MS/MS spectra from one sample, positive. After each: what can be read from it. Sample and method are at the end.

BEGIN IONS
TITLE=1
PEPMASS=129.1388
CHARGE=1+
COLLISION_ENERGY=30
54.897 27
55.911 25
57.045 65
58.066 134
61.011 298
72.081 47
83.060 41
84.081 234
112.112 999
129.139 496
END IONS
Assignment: Ion C7H17N2+, likely [M+H]+ of C7H16N2; structure open. Likely class: Organonitrogen compounds. (p = 0.93). tR 11.3 min.
Possible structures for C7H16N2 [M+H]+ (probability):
  3-pyrrolidin-1-ylpropan-1-amine, NCCCN1CCCC1: 23%
  other: 77%
Assigned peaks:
  129.139: C7H17N2+ (precursor)
  112.112: C7H14N+ (loss of NH3)
  84.081: C5H10N+ (loss of C2H7N)
  72.081: C4H10N+ (loss of C3H7N)
  58.066: C3H8N+ (loss of C4H9N)
  57.045: C2H5N2+ (loss of C5H12)

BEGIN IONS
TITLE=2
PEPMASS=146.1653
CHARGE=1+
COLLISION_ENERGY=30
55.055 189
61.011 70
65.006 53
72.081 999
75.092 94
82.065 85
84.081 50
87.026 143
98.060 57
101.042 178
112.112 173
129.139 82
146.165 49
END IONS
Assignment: [M+H]+, C7H19N3, NCCCCNCCCN, spermidine [level 2]. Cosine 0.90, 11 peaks. tR 11.3 min.
Assigned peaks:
  146.165: C7H20N3+ (precursor)
  129.139: C7H17N2+ (loss of NH3)
  75.092: C3H11N2+ (loss of C4H9N)
  72.081: C4H10N+ (loss of C3H10N2)
  55.055: C4H7+ (loss of C3H13N3)

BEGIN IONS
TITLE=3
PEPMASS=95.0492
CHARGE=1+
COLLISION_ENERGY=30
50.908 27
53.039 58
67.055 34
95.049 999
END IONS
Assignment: The ion is C6H7O+. Possibly formed in the source. (p = 1.00). tR 11.3 min.
Assigned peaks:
  95.049: C6H7O+ (precursor)
  67.055: C5H7+ (loss of CO)
  53.039: C4H5+ (loss of C2H2O)

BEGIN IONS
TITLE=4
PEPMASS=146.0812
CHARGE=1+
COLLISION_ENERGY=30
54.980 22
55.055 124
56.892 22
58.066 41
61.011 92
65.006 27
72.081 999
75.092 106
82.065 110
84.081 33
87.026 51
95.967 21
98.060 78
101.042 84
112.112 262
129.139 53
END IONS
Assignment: Ion C6H12NO3+, likely [M+H]+ of C6H11NO3; structure open. Likely class: Carboxylic acids and derivatives. (p = 0.94). tR 11.4 min.
Assigned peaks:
  98.060: C5H8NO+ (loss of CH4O2)
  82.065: C5H8N+ (loss of CH2O2 + H2O)
  72.081: C4H10N+ (loss of C2H2O3)
  58.066: C3H8N+ (loss of C3H4O3)
  55.055: C4H7+ (loss of C2H5NO3)

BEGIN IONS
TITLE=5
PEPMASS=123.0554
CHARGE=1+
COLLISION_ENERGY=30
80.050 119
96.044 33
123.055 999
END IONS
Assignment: Nicotinamide, NC(=O)c1cccnc1; C6H6N2O, [M+H]+. No standard was run. (p = 0.93). tR 11.4 min.
Possible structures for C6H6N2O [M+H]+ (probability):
  Nicotinamide, NC(=O)c1cccnc1: 93%
  Isonicotinamide, NC(=O)c1ccncc1: 4%
  other: 3%
Assigned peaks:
  123.055: C6H7N2O+ (precursor)
  96.044: C5H6NO+ (loss of HCN)
  80.050: C5H6N+ (loss of HNCO)

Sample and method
Sample origin: Arabidopsis thaliana
Instrument: Thermo Q Exactive HF hybrid Orbitrap
Method: HILIC amide, positive mode
Material: plant tissue
Data set: Arabidopsis Nit1 knockout metabolomics
Repository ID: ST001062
